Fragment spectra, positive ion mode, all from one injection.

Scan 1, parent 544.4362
>30% | 121.0646 [C8H9O+] 165.0910 [C10H13O2+] 209.1171 [C12H17O3+] 303.1588 [C18H23O4+]
5-30% | 147.0804 [C10H11O+] 233.1898 [C16H25O+] 277.2161 [C18H29O2+]
ID: Composition C34H58NO4+; not identified further. Confidence 0.98. RT 2821 s.

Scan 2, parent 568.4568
>30% | 368.3517 [C23H46NO2+]
5-30% | 123.1167 [C9H15+] 311.2940 [C20H39O2+] 394.3674 [C25H48NO2+] 568.4562 [C33H62NO6+ precursor]
<5% | 328.3207
ID: Ion formula probably C33H62NO6+. Confidence 0.85. RT 2663 s.

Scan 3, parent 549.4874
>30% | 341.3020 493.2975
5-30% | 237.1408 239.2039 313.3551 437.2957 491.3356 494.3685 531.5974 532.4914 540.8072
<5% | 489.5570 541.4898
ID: Unknown. RT 2723 s.

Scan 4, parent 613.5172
>30% | 339.2680 [C24H35O+]
5-30% | 257.2047 325.3241 327.2850 595.5298
<5% | 265.3174 271.2339 337.3506 596.4901
ID: Composition C40H69O4+; not identified further. Likely class: Steroids and steroid derivatives. Confidence 0.91. RT 2816 s.

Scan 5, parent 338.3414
>30% | 97.1008 [C7H13+] 303.3044 [C22H39+] 321.3147 [C22H41O+] 338.3414 [C22H44NO+ precursor]
5-30% | 95.0852 [C7H11+] 109.1009 [C8H13+] 111.1166 [C8H15+] 114.0911 [C6H12NO+] 121.1009 [C9H13+] 123.1167 [C9H15+] 128.1069 [C7H14NO+] 135.1167 [C10H15+] 149.1323 [C11H17+] 163.1479 [C12H19+]
ID: C22H44NO+; most likely C22H43NO as [M+H]+. No structure assigned. Likely class: Fatty Acyls. Confidence 0.97. RT 2429 s.

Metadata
Source: Homo sapiens
Acquired on: LTQ Orbitrap Velos
Preparation in this study: MPLEx chloroform/methanol extraction of cells; lipid (organic) phase dried and analysed by LC-MS/MS on an LTQ Orbitrap Velos, HSS T3 column, positive mode.
Treatment: icMERS-CoV infection
Material: primary lung fibroblasts
Method: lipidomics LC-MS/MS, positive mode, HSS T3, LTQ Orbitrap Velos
Time: 48 h
Project: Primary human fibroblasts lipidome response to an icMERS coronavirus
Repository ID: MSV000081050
